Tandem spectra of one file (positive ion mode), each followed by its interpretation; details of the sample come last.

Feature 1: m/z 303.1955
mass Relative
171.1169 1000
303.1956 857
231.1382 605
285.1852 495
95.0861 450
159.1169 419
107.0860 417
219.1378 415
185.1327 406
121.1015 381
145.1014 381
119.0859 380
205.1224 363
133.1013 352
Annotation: Ion formula C19H27O3+; adduct and structure open. tR 611 s.
Assigned peaks: 303.1956 = precursor; 285.1852 = C19H25O2+ (loss of H2O); 231.1382 = C15H19O2+ (loss of C4H8O); 219.1378 = C14H19O2+ (loss of C5H8O); 205.1224 = C13H17O2+ (loss of C6H10O); 185.1327 = C14H17+; 171.1169 = C13H15+; 159.1169 = C12H15+; 119.0859 = C9H11+; 107.0860 = C8H11+; 95.0861 = C7H11+

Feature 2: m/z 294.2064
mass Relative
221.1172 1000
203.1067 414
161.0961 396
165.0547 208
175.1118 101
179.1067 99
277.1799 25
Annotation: Ion formula C17H28NO3+; adduct and structure open. tR 621 s.
Assigned peaks: 221.1172 = C13H17O3+ (loss of C4H11N); 179.1067 = C11H15O2+; 175.1118 = C12H15O+; 165.0547 = C9H9O3+; 161.0961 = C11H13O+

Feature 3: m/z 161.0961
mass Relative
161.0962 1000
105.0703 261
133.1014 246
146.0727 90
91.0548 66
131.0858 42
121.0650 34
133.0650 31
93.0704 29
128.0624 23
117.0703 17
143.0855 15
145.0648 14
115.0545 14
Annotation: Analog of 4-Phenyl-3-buten-2-one (CC(=O)C=Cc1ccccc1); mass difference +14.0157, +CH2. Likely C11H12O, observed as [M+H]+. Suggests one more CH2 (methylated form or homolog). The scaffold is a hypothesis. May be an in-source fragment of scan 2. tR 620 s.
Assigned peaks: 161.0962 = precursor; 146.0727 = C10H10O+•; 145.0648 = C10H9O+ (loss of CH4); 143.0855 = C11H11+ (loss of H2O); 131.0858 = C10H11+ (loss of CH2O); 121.0650 = C8H9O+ (loss of C3H4); 117.0703 = C9H9+ (loss of C2H4O); 115.0545 = C9H7+ (loss of C2H6O); 105.0703 = C8H9+ (loss of C3H4O); 93.0704 = C7H9+ (loss of C4H4O); 91.0548 = C7H7+ (loss of C4H6O)

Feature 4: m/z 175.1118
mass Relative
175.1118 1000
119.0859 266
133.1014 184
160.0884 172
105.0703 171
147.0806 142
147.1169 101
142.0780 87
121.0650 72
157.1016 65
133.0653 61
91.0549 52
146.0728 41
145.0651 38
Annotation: Ion formula C12H15O+; adduct and structure open. tR 621 s.
Assigned peaks: 175.1118 = precursor; 160.0884 = C11H12O+•; 157.1016 = C12H13+ (loss of H2O); 147.1169 = C11H15+ (loss of CO); 147.0806 = C10H11O+ (loss of C2H4); 146.0728 = C10H10O+•; 145.0651 = C10H9O+ (loss of C2H6); 142.0780 = C11H10+•; 133.0653 = C9H9O+ (loss of C3H6); 121.0650 = C8H9O+ (loss of C4H6); 119.0859 = C9H11+ (loss of C3H4O); 105.0703 = C8H9+ (loss of C4H6O); 91.0549 = C7H7+ (loss of C5H8O)

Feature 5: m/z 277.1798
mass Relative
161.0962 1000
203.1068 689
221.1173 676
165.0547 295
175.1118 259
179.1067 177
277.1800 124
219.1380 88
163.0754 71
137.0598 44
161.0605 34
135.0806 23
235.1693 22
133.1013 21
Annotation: Ion formula C17H25O3+; adduct and structure open. tR 621 s.
Assigned peaks: 277.1800 = precursor; 221.1173 = C13H17O3+ (loss of C4H8); 219.1380 = C14H19O2+ (loss of C3H6O); 203.1068 = C13H15O2+ (loss of C4H10O); 179.1067 = C11H15O2+ (loss of C6H10O); 175.1118 = C12H15O+; 165.0547 = C9H9O3+; 163.0754 = C10H11O2+; 161.0962 = C11H13O+; 137.0598 = C8H9O2+

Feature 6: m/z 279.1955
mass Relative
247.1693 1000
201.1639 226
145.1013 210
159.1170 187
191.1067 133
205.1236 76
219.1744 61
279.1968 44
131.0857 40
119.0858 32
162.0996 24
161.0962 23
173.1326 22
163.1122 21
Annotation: Ion formula C17H27O3+; adduct and structure open. tR 619 s.
Assigned peaks: 279.1968 = precursor; 247.1693 = C16H23O2+ (loss of CH4O); 219.1744 = C15H23O+ (loss of C2H4O2); 205.1236 = C13H17O2+ (loss of C4H10O); 201.1639 = C15H21+ (loss of C2H6O3); 191.1067 = C12H15O2+ (loss of C5H12O); 159.1170 = C12H15+; 131.0857 = C10H11+

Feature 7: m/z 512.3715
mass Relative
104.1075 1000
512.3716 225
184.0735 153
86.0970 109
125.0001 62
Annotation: Ion formula C25H55NO7P+; adduct and structure open. Likely class: Glycerophospholipids. tR 611 s.
Assigned peaks: 512.3716 = precursor; 184.0735 = C5H15NO4P+; 125.0001 = C2H6O4P+; 104.1075 = C5H14NO+; 86.0970 = C5H12N+

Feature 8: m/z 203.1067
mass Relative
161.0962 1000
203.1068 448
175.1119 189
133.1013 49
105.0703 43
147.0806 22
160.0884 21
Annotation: Ion formula C13H15O2+; adduct and structure open. tR 620 s.
Assigned peaks: 203.1068 = precursor; 175.1119 = C12H15O+ (loss of CO); 161.0962 = C11H13O+ (loss of C2H2O); 105.0703 = C8H9+ (loss of C5H6O2)

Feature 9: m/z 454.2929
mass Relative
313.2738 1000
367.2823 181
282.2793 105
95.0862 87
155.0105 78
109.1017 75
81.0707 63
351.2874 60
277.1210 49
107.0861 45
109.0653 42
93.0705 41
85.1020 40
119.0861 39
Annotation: lysophosphatidylethanolamine; LPE 16:0; C21H44NO7P; [M+H]+. Branching and the place of the chain on the backbone are not determined. tR 613 s.
Assigned peaks: 313.2738 = C19H37O3+; 282.2793 = C18H36NO+; 155.0105 = C3H8O5P+; 109.1017 = C8H13+; 109.0653 = C7H9O+; 107.0861 = C8H11+; 95.0862 = C7H11+; 93.0705 = C7H9+; 81.0707 = C6H9+

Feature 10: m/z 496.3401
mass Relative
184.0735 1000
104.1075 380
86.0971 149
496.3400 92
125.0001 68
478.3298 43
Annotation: LPC 16:0, C24H50NO7P, [M+H]+; lysophosphatidylcholine by its class-specific fragments. tR 610 s.
Assigned peaks: 496.3400 = precursor; 478.3298 = C24H49NO6P+ (loss of H2O); 184.0735 = C5H15NO4P+; 125.0001 = C2H6O4P+; 104.1075 = C5H14NO+; 86.0971 = C5H12N+

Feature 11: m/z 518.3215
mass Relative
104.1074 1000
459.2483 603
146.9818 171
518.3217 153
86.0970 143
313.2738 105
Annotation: LPC 16:0, C24H50NO7P, [M+Na]+ (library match). tR 613 s.
Assigned peaks: 518.3217 = precursor; 459.2483 = C21H41NaO7P+ (loss of C3H9N); 313.2738 = C19H37O3+; 146.9818 = C2H5NaO4P+; 104.1074 = C5H14NO+; 86.0970 = C5H12N+

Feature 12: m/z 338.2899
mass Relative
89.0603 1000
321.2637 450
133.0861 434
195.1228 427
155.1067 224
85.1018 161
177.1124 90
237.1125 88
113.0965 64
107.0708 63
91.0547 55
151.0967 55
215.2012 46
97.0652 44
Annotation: C17H40NO5+; most likely C17H36O5 as [M+NH4]+. No structure assigned. tR 602 s.
Assigned peaks: 321.2637 = C17H37O5+ (loss of NH3); 195.1228 = C8H19O5+; 155.1067 = C9H15O2+; 151.0967 = C6H15O4+; 113.0965 = C7H13O+; 107.0708 = C4H11O3+; 97.0652 = C6H9O+; 91.0547 = C7H7+; 85.1018 = C6H13+
Structure candidates for C17H36O5 [M+NH4]+, most likely first: 2-[2-[2-(2-nonoxyethoxy)ethoxy]ethoxy]ethanol, CCCCCCCCCOCCOCCOCCOCCO, p=0.34; 2-[2-[2-[2-(7-methyloctoxy)ethoxy]ethoxy]ethoxy]ethanol, CC(C)CCCCCCOCCOCCOCCOCCO, p=0.06; other, p=0.60

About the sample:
Source given for the study: environmental samples
Instrument: Q Exactive
Preparation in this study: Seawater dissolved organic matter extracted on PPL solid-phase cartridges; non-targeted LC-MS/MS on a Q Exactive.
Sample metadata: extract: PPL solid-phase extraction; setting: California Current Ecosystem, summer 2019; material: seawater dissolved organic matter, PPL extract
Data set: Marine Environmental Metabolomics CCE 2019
